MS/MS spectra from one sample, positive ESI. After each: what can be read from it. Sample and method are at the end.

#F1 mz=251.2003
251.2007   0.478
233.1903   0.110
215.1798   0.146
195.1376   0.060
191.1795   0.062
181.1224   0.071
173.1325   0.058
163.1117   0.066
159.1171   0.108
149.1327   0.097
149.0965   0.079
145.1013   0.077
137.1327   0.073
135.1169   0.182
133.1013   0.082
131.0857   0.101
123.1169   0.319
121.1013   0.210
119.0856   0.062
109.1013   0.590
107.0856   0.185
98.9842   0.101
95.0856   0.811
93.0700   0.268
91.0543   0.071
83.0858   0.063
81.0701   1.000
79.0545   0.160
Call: The ion is C16H27O2+. Observed at 11.0 min.
Fragment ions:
- 79.0545 C6H7+
- 81.0701 C6H9+
- 83.0858 C6H11+
- 91.0543 C7H7+
- 93.0700 C7H9+
- 95.0856 C7H11+
- 107.0856 C8H11+
- 109.1013 C8H13+
- 119.0856 C9H11+
- 121.1013 C9H13+
- 123.1169 C9H15+
- 131.0857 C10H11+
- 133.1013 C10H13+
- 135.1169 C10H15+
- 137.1327 C10H17+
- 149.0965 C10H13O+
- 149.1327 C11H17+
- 163.1117 C11H15O+ (loss of C5H12O)
- 173.1325 C13H17+ (loss of C3H10O2)
- 181.1224 C11H17O2+ (loss of C5H10)
- 191.1795 C14H23+ (loss of C2H4O2)
- 195.1376 C12H19O2+ (loss of C4H8)
- 215.1798 C16H23+ (loss of 2 H2O)
- 233.1903 C16H25O+ (loss of H2O)
- 251.2007 C16H27O2+ precursor

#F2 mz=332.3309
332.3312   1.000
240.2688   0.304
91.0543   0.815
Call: Benzyl-dimethyl-tetradecylammonium, CCCCCCCCCCCCCC[N+](C)(C)Cc1ccccc1 or a close isomer (C23H42N, [M]+). Observed at 10.8 min.
Structure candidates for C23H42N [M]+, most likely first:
- Benzyl-dimethyl-tetradecylammonium, CCCCCCCCCCCCCC[N+](C)(C)Cc1ccccc1, p=97%
- none of these, p=3%
Fragment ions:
- 91.0543 C7H7+
- 240.2688 C16H34N+ (loss of C7H8)
- 332.3312 C23H42N+ precursor

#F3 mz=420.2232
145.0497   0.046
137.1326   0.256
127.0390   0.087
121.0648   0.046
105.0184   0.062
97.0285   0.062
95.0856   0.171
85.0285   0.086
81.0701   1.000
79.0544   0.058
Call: C19H34NO9+; most likely C19H30O9 as [M+NH4]+. No structure assigned. Observed at 10.9 min.
Structure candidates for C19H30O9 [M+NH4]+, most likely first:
- C=CC(C)(CCC=C(C)C)OC1OC(COC(=O)CC(=O)O)C(O)C(O)C1O, p=44%
- CC(C)=CCCC(C)=CCOC1OC(COC(=O)CC(=O)O)C(O)C(O)C1O, p=33%
- none of these, p=23%
Fragment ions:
- 79.0544 C6H7+
- 81.0701 C6H9+
- 85.0285 C4H5O2+
- 95.0856 C7H11+
- 97.0285 C5H5O2+
- 105.0184 C3H5O4+
- 121.0648 C8H9O+
- 127.0390 C6H7O3+
- 137.1326 C10H17+
- 145.0497 C6H9O4+

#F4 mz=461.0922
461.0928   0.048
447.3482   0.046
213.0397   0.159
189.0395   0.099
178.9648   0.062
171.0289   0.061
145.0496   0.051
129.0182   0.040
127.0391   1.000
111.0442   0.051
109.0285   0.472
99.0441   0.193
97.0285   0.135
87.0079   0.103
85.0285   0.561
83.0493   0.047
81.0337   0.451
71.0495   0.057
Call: Ion formula probably C18H21O14+. Observed at 10.8 min.
Fragment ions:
- 71.0495 C4H7O+
- 81.0337 C5H5O+
- 83.0493 C5H7O+
- 85.0285 C4H5O2+
- 87.0079 C3H3O3+
- 97.0285 C5H5O2+
- 99.0441 C5H7O2+
- 109.0285 C6H5O2+
- 111.0442 C6H7O2+
- 127.0391 C6H7O3+
- 129.0182 C5H5O4+
- 145.0496 C6H9O4+
- 171.0289 C7H7O5+
- 189.0395 C7H9O6+
- 213.0397 C9H9O6+
- 461.0928 C18H21O14+ precursor

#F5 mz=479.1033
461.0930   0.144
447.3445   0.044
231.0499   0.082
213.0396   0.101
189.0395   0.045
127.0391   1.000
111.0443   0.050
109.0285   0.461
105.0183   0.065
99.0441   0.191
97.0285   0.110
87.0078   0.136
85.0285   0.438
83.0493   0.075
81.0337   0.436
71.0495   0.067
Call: Ion formula probably C18H23O15+. Observed at 10.8 min.
Fragment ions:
- 71.0495 C4H7O+
- 81.0337 C5H5O+
- 83.0493 C5H7O+
- 85.0285 C4H5O2+
- 87.0078 C3H3O3+
- 97.0285 C5H5O2+
- 99.0441 C5H7O2+
- 105.0183 C3H5O4+
- 109.0285 C6H5O2+
- 111.0443 C6H7O2+
- 127.0391 C6H7O3+
- 189.0395 C7H9O6+
- 213.0396 C9H9O6+
- 231.0499 C9H11O7+
- 461.0930 C18H21O14+ (loss of H2O)

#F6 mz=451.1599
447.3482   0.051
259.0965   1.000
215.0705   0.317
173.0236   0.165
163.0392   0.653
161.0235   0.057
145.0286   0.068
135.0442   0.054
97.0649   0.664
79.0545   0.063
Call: Ion formula probably C22H27O10+. Observed at 11.0 min.
Fragment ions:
- 79.0545 C6H7+
- 97.0649 C6H9O+
- 135.0442 C8H7O2+
- 145.0286 C9H5O2+
- 161.0235 C9H5O3+
- 163.0392 C9H7O3+
- 215.0705 C13H11O3+
- 259.0965 C15H15O4+

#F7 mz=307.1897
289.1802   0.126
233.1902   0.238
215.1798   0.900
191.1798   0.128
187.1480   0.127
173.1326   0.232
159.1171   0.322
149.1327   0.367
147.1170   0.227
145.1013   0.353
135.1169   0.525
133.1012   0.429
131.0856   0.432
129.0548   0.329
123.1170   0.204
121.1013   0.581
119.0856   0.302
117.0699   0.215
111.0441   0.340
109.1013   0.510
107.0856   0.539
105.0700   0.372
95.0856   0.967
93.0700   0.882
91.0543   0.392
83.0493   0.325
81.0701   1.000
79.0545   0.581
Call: The ion is C18H27O4+. Observed at 11.0 min.
Fragment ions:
- 79.0545 C6H7+
- 81.0701 C6H9+
- 83.0493 C5H7O+
- 91.0543 C7H7+
- 93.0700 C7H9+
- 95.0856 C7H11+
- 105.0700 C8H9+
- 107.0856 C8H11+
- 109.1013 C8H13+
- 111.0441 C6H7O2+
- 117.0699 C9H9+
- 119.0856 C9H11+
- 121.1013 C9H13+
- 123.1170 C9H15+
- 129.0548 C6H9O3+
- 131.0856 C10H11+
- 133.1012 C10H13+
- 135.1169 C10H15+
- 145.1013 C11H13+
- 147.1170 C11H15+
- 149.1327 C11H17+
- 159.1171 C12H15+
- 173.1326 C13H17+
- 187.1480 C14H19+
- 191.1798 C14H23+
- 215.1798 C16H23+ (loss of C2H4O4)
- 233.1902 C16H25O+ (loss of C2H2O3)
- 289.1802 C18H25O3+ (loss of H2O)

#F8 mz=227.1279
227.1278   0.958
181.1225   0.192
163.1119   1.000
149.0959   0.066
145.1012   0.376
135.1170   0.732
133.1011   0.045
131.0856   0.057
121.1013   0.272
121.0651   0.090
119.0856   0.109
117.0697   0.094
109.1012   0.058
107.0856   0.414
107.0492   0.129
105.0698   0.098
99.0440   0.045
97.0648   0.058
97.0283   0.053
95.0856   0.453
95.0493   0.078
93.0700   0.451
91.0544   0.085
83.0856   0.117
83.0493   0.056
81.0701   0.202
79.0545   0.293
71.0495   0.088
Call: The ion is C12H19O4+. Observed at 11.1 min.
Fragment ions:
- 71.0495 C4H7O+
- 79.0545 C6H7+
- 81.0701 C6H9+
- 83.0493 C5H7O+
- 83.0856 C6H11+
- 91.0544 C7H7+
- 93.0700 C7H9+
- 95.0493 C6H7O+
- 95.0856 C7H11+
- 97.0283 C5H5O2+
- 97.0648 C6H9O+
- 99.0440 C5H7O2+
- 105.0698 C8H9+
- 107.0492 C7H7O+
- 107.0856 C8H11+
- 109.1012 C8H13+
- 117.0697 C9H9+
- 119.0856 C9H11+
- 121.0651 C8H9O+
- 121.1013 C9H13+
- 131.0856 C10H11+ (loss of C2H8O4)
- 133.1011 C10H13+ (loss of C2H6O4)
- 135.1170 C10H15+ (loss of C2H4O4)
- 145.1012 C11H13+ (loss of CH6O4)
- 149.0959 C10H13O+ (loss of C2H6O3)
- 163.1119 C11H15O+ (loss of CH2O2 + H2O)
- 181.1225 C11H17O2+ (loss of CH2O2)
- 227.1278 C12H19O4+ precursor

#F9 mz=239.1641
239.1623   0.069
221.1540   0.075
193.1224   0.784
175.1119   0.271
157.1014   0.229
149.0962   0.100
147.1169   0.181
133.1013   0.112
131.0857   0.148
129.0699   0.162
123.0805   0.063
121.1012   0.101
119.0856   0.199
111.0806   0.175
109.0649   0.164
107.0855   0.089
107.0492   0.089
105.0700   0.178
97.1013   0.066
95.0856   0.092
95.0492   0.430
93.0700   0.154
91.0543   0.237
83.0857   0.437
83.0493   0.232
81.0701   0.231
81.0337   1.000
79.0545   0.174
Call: C14H23O3+; most likely C14H22O3 as [M+H]+. No structure assigned. Observed at 11.1 min.
Structure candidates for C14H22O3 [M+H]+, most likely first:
- CCOC(=O)CCCCCCCc1ccco1 (in silico), p=13%
- ethyl 7-(2-oxocyclopent-3-en-1-yl)heptanoate, CCOC(=O)CCCCCCC1CC=CC1=O, p=3%
- none of these, p=84%
Fragment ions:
- 79.0545 C6H7+
- 81.0337 C5H5O+
- 81.0701 C6H9+
- 83.0493 C5H7O+
- 83.0857 C6H11+
- 91.0543 C7H7+
- 93.0700 C7H9+
- 95.0492 C6H7O+
- 95.0856 C7H11+
- 97.1013 C7H13+
- 105.0700 C8H9+
- 107.0492 C7H7O+
- 107.0855 C8H11+
- 109.0649 C7H9O+
- 111.0806 C7H11O+
- 119.0856 C9H11+
- 121.1012 C9H13+
- 123.0805 C8H11O+
- 129.0699 C10H9+
- 131.0857 C10H11+
- 133.1013 C10H13+
- 147.1169 C11H15+ (loss of C3H8O3)
- 149.0962 C10H13O+ (loss of C4H10O2)
- 157.1014 C12H13+ (loss of C2H10O3)
- 175.1119 C12H15O+ (loss of C2H8O2)
- 193.1224 C12H17O2+ (loss of C2H6O)
- 221.1540 C14H21O2+ (loss of H2O)
- 239.1623 C14H23O3+ precursor

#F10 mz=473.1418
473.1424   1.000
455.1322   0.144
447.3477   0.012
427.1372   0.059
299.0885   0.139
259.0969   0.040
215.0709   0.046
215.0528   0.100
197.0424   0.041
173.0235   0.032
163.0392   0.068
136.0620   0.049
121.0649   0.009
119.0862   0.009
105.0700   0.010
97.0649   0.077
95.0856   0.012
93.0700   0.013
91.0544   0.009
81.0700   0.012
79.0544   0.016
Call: C22H26NaO10+; most likely C22H26O10 as [M+Na]+. No structure assigned. Likely class: Organooxygen compounds. Observed at 10.7 min.
Fragment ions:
- 79.0544 C6H7+
- 81.0700 C6H9+
- 91.0544 C7H7+
- 93.0700 C7H9+
- 95.0856 C7H11+
- 97.0649 C6H9O+
- 105.0700 C8H9+
- 119.0862 C9H11+
- 121.0649 C8H9O+
- 163.0392 C9H7O3+
- 197.0424 C7H10NaO5+
- 215.0528 C7H12NaO6+
- 215.0709 C13H11O3+
- 259.0969 C15H15O4+
- 299.0885 C15H16NaO5+
- 427.1372 C21H24NaO8+ (loss of CH2O2)
- 455.1322 C22H24NaO9+ (loss of H2O)
- 473.1424 C22H26NaO10+ precursor

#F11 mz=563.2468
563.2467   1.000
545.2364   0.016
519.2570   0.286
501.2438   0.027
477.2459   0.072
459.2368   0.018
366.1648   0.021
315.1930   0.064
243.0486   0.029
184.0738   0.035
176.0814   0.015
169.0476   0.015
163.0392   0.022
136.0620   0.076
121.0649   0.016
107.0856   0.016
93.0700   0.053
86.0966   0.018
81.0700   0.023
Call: C27H40NaO11+; most likely C27H40O11 as [M+Na]+. No structure assigned. Observed at 10.6 min.
Fragment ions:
- 81.0700 C6H9+
- 93.0700 C7H9+
- 107.0856 C8H11+
- 121.0649 C8H9O+
- 163.0392 C9H7O3+
- 169.0476 C6H10NaO4+
- 184.0738 C9H12O4+•
- 243.0486 C8H12NaO7+
- 315.1930 C18H28NaO3+
- 477.2459 C24H38NaO8+ (loss of C3H2O3)
- 519.2570 C26H40NaO9+ (loss of CO2)
- 545.2364 C27H38NaO10+ (loss of H2O)
- 563.2467 C27H40NaO11+ precursor

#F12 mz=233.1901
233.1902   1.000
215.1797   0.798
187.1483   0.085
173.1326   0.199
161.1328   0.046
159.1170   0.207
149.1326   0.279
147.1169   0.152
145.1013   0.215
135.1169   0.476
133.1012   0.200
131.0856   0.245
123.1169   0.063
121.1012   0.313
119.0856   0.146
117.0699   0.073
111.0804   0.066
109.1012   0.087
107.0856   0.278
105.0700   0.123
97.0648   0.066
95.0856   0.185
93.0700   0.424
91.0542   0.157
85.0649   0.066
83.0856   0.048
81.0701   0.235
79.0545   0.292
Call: The ion is C16H25O+. Observed at 11.0 min.
Fragment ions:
- 79.0545 C6H7+
- 81.0701 C6H9+
- 83.0856 C6H11+
- 85.0649 C5H9O+
- 91.0542 C7H7+
- 93.0700 C7H9+
- 95.0856 C7H11+
- 97.0648 C6H9O+
- 105.0700 C8H9+
- 107.0856 C8H11+
- 109.1012 C8H13+
- 111.0804 C7H11O+
- 117.0699 C9H9+
- 119.0856 C9H11+
- 121.1012 C9H13+
- 123.1169 C9H15+
- 131.0856 C10H11+
- 133.1012 C10H13+
- 135.1169 C10H15+ (loss of C6H10O)
- 145.1013 C11H13+ (loss of C5H12O)
- 147.1169 C11H15+ (loss of C5H10O)
- 149.1326 C11H17+ (loss of C5H8O)
- 159.1170 C12H15+ (loss of C4H10O)
- 161.1328 C12H17+ (loss of C4H8O)
- 173.1326 C13H17+ (loss of C3H8O)
- 187.1483 C14H19+ (loss of C2H6O)
- 215.1797 C16H23+ (loss of H2O)
- 233.1902 C16H25O+ precursor

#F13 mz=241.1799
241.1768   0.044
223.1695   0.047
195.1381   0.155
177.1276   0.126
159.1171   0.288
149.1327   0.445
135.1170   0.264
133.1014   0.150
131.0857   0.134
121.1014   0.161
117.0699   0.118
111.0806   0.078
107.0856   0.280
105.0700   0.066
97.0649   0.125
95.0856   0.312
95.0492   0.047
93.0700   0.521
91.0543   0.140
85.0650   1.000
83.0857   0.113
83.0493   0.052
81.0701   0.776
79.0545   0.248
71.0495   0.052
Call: The ion is C14H25O3+. Observed at 10.7 min.
Fragment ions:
- 71.0495 C4H7O+
- 79.0545 C6H7+
- 81.0701 C6H9+
- 83.0493 C5H7O+
- 83.0857 C6H11+
- 85.0650 C5H9O+
- 91.0543 C7H7+
- 93.0700 C7H9+
- 95.0492 C6H7O+
- 95.0856 C7H11+
- 97.0649 C6H9O+
- 105.0700 C8H9+
- 107.0856 C8H11+
- 111.0806 C7H11O+
- 117.0699 C9H9+
- 121.1014 C9H13+
- 131.0857 C10H11+
- 135.1170 C10H15+
- 149.1327 C11H17+ (loss of C3H8O3)
- 159.1171 C12H15+ (loss of C2H10O3)
- 177.1276 C12H17O+ (loss of C2H8O2)
- 195.1381 C12H19O2+ (loss of C2H6O)
- 223.1695 C14H23O2+ (loss of H2O)

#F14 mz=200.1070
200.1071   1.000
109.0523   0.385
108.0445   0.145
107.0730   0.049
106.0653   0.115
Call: C13H14NO+; most likely C13H13NO as [M+H]+. No structure assigned. Likely class: Benzene and substituted derivatives. Observed at 10.8 min.
Fragment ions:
- 106.0653 C7H8N+ (loss of C6H6O)
- 107.0730 C7H9N+•
- 108.0445 C6H6NO+ (loss of C7H8)
- 109.0523 C6H7NO+•
- 200.1071 C13H14NO+ precursor

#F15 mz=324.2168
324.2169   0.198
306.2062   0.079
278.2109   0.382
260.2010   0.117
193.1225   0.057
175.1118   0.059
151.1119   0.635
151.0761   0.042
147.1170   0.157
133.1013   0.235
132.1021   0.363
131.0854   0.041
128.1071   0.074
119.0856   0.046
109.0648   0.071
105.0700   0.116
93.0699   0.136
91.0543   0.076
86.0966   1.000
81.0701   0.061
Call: [M+H]+ of JA-L-Ile (C18H29NO4); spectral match. CCC=CCC1C(=O)CCC1CC(=O)NC(C(=O)O)C(C)CC Stereochemistry is not determined. Observed at 10.9 min.
Fragment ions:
- 81.0701 C6H9+
- 86.0966 C5H12N+
- 91.0543 C7H7+
- 93.0699 C7H9+
- 105.0700 C8H9+
- 109.0648 C7H9O+
- 119.0856 C9H11+
- 128.1071 C7H14NO+
- 131.0854 C10H11+
- 132.1021 C6H14NO2+
- 133.1013 C10H13+
- 147.1170 C11H15+
- 151.1119 C10H15O+
- 175.1118 C12H15O+
- 193.1225 C12H17O2+
- 260.2010 C17H26NO+ (loss of CH2O2 + H2O)
- 278.2109 C17H28NO2+ (loss of CH2O2)
- 306.2062 C18H28NO3+ (loss of H2O)
- 324.2169 C18H30NO4+ precursor

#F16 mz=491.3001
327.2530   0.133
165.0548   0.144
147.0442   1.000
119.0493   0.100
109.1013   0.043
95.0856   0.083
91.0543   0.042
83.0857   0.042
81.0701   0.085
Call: The ion is C28H43O7+. Observed at 10.8 min.
Fragment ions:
- 81.0701 C6H9+
- 83.0857 C6H11+
- 91.0543 C7H7+
- 95.0856 C7H11+
- 109.1013 C8H13+
- 119.0493 C8H7O+
- 147.0442 C9H7O2+
- 165.0548 C9H9O3+
- 327.2530 C19H35O4+

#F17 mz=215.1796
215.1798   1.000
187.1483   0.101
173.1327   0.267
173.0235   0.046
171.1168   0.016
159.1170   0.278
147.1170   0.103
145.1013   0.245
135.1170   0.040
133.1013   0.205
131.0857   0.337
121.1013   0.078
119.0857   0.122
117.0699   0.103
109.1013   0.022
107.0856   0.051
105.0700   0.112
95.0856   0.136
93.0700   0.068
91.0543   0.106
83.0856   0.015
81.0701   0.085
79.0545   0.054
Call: The ion is C16H23+. May be an in-source fragment of F12. Observed at 11.0 min.
Fragment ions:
- 79.0545 C6H7+
- 81.0701 C6H9+
- 83.0856 C6H11+
- 91.0543 C7H7+
- 93.0700 C7H9+
- 95.0856 C7H11+
- 105.0700 C8H9+
- 107.0856 C8H11+
- 109.1013 C8H13+
- 117.0699 C9H9+ (loss of C7H14)
- 119.0857 C9H11+ (loss of C7H12)
- 121.1013 C9H13+ (loss of C7H10)
- 131.0857 C10H11+ (loss of C6H12)
- 133.1013 C10H13+ (loss of C6H10)
- 135.1170 C10H15+ (loss of C6H8)
- 145.1013 C11H13+ (loss of C5H10)
- 147.1170 C11H15+ (loss of C5H8)
- 159.1170 C12H15+ (loss of C4H8)
- 171.1168 C13H15+ (loss of C3H8)
- 173.1327 C13H17+ (loss of C3H6)
- 187.1483 C14H19+ (loss of C2H4)
- 215.1798 C16H23+ precursor

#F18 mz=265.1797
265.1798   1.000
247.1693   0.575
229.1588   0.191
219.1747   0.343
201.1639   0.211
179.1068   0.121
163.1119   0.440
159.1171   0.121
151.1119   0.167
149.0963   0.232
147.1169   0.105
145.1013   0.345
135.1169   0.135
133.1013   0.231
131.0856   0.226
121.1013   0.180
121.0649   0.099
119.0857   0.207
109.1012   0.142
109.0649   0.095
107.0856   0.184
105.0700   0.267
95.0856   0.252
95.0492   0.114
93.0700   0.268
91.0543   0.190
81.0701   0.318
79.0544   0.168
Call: The ion is C16H25O3+. Observed at 10.9 min.
Structure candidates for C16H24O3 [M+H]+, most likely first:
- dinor-OPDA, CCC=CCC1C(=O)C=CC1CCCCCC(=O)O, p=13%
- none of these, p=87%
Fragment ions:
- 79.0544 C6H7+
- 81.0701 C6H9+
- 91.0543 C7H7+
- 93.0700 C7H9+
- 95.0492 C6H7O+
- 95.0856 C7H11+
- 105.0700 C8H9+
- 107.0856 C8H11+
- 109.0649 C7H9O+
- 109.1012 C8H13+
- 119.0857 C9H11+
- 121.0649 C8H9O+
- 121.1013 C9H13+
- 131.0856 C10H11+
- 133.1013 C10H13+
- 135.1169 C10H15+
- 145.1013 C11H13+
- 147.1169 C11H15+
- 149.0963 C10H13O+
- 151.1119 C10H15O+
- 159.1171 C12H15+
- 163.1119 C11H15O+
- 179.1068 C11H15O2+ (loss of C5H10O)
- 201.1639 C15H21+ (loss of CH2O2 + H2O)
- 219.1747 C15H23O+ (loss of CH2O2)
- 229.1588 C16H21O+ (loss of 2 H2O)
- 247.1693 C16H23O2+ (loss of H2O)
- 265.1798 C16H25O3+ precursor

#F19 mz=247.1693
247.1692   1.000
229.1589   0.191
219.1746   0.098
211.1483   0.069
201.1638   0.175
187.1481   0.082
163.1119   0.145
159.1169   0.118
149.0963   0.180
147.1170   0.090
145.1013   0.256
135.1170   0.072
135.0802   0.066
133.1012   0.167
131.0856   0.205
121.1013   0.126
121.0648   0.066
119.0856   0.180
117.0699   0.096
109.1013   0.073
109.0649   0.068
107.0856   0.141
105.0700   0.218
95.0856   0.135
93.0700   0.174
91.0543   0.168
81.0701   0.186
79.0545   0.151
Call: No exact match. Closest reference: FA 18:4+1O, CCC=CCC1C(=O)C=CC1CCCCCCCC(=O)O ([M+H-H2O]+ 275.2006), shifted by -28.0313 (-C2H4). That gives C16H23O2+. The scaffold is a hypothesis. Possibly an in-source product of F18. Observed at 10.9 min.
Fragment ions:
- 79.0545 C6H7+
- 81.0701 C6H9+
- 91.0543 C7H7+
- 93.0700 C7H9+
- 95.0856 C7H11+
- 105.0700 C8H9+
- 107.0856 C8H11+
- 109.0649 C7H9O+
- 109.1013 C8H13+
- 117.0699 C9H9+
- 119.0856 C9H11+
- 121.0648 C8H9O+
- 121.1013 C9H13+
- 131.0856 C10H11+
- 133.1012 C10H13+
- 135.0802 C9H11O+
- 135.1170 C10H15+
- 145.1013 C11H13+
- 147.1170 C11H15+
- 149.0963 C10H13O+ (loss of C6H10O)
- 159.1169 C12H15+ (loss of C4H8O2)
- 163.1119 C11H15O+ (loss of C5H8O)
- 211.1483 C16H19+ (loss of 2 H2O)
- 219.1746 C15H23O+ (loss of CO)
- 229.1589 C16H21O+ (loss of H2O)
- 247.1692 C16H23O2+ precursor

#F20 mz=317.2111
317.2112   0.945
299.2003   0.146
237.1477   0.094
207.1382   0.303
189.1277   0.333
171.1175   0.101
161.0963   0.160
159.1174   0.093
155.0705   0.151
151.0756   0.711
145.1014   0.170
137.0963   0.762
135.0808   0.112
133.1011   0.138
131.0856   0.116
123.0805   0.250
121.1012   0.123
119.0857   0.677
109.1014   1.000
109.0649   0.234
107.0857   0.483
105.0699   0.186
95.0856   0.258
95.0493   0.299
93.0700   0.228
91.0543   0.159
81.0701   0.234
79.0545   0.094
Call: The ion is C20H29O3+. Possibly formed in the source. Observed at 11.1 min.
Fragment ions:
- 79.0545 C6H7+
- 81.0701 C6H9+
- 91.0543 C7H7+
- 93.0700 C7H9+
- 95.0493 C6H7O+
- 95.0856 C7H11+
- 105.0699 C8H9+
- 107.0857 C8H11+
- 109.0649 C7H9O+
- 109.1014 C8H13+
- 119.0857 C9H11+
- 121.1012 C9H13+
- 123.0805 C8H11O+
- 131.0856 C10H11+
- 133.1011 C10H13+
- 135.0808 C9H11O+
- 137.0963 C9H13O+
- 145.1014 C11H13+
- 151.0756 C9H11O2+
- 155.0705 C8H11O3+
- 159.1174 C12H15+
- 161.0963 C11H13O+
- 171.1175 C13H15+
- 189.1277 C13H17O+
- 207.1382 C13H19O2+
- 237.1477 C14H21O3+ (loss of C6H8)
- 299.2003 C20H27O2+ (loss of H2O)
- 317.2112 C20H29O3+ precursor

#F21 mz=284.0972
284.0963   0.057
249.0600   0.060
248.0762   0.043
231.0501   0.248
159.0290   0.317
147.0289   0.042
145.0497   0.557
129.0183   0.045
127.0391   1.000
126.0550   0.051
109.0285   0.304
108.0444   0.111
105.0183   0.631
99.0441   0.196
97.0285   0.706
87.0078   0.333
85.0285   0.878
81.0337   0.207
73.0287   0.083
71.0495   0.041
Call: C9H18NO9+; most likely C9H14O9 as [M+NH4]+. No structure assigned. Observed at 10.8 min.
Structure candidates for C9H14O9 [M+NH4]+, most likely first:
- O=C(O)CC(=O)OCC1OC(O)C(O)C(O)C1O, p=38%
- none of these, p=62%
Fragment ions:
- 71.0495 C4H7O+
- 73.0287 C3H5O2+
- 81.0337 C5H5O+
- 85.0285 C4H5O2+
- 87.0078 C3H3O3+
- 97.0285 C5H5O2+
- 99.0441 C5H7O2+
- 105.0183 C3H5O4+
- 109.0285 C6H5O2+
- 127.0391 C6H7O3+
- 129.0183 C5H5O4+
- 145.0497 C6H9O4+
- 147.0289 C5H7O5+
- 159.0290 C6H7O5+
- 231.0501 C9H11O7+ (loss of 2 H2O + NH3)
- 248.0762 C9H14NO7+ (loss of 2 H2O)
- 249.0600 C9H13O8+ (loss of H2O + NH3)
- 284.0963 C9H18NO9+ precursor

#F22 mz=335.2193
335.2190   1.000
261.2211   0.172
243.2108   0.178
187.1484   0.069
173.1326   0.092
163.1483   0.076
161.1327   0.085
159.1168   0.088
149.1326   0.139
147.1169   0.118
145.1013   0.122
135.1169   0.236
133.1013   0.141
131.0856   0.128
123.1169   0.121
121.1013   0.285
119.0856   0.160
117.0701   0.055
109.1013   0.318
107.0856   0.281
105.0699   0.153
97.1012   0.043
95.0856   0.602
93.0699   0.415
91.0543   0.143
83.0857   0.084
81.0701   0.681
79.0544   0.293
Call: C18H32NaO4+; most likely C18H32O4 as [M+Na]+. No structure assigned. Observed at 11.1 min.
Fragment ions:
- 79.0544 C6H7+
- 81.0701 C6H9+
- 83.0857 C6H11+
- 91.0543 C7H7+
- 93.0699 C7H9+
- 95.0856 C7H11+
- 97.1012 C7H13+
- 105.0699 C8H9+
- 107.0856 C8H11+
- 109.1013 C8H13+
- 117.0701 C9H9+
- 119.0856 C9H11+
- 121.1013 C9H13+
- 123.1169 C9H15+
- 131.0856 C10H11+
- 133.1013 C10H13+
- 135.1169 C10H15+
- 145.1013 C11H13+
- 147.1169 C11H15+
- 149.1326 C11H17+
- 159.1168 C12H15+
- 161.1327 C12H17+
- 163.1483 C12H19+
- 173.1326 C13H17+
- 243.2108 C18H27+ (loss of H5NaO4)
- 261.2211 C18H29O+ (loss of H3NaO3)
- 335.2190 C18H32NaO4+ precursor

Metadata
Source: Solanum lycopersicum
Instrument: Q Exactive
Extract: methanol-water (1:1)
Method: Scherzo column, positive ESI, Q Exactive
Material: Leaves
Dataset: Tomato Endophyte Positive Mode
Tags: Tomato, Endophyte
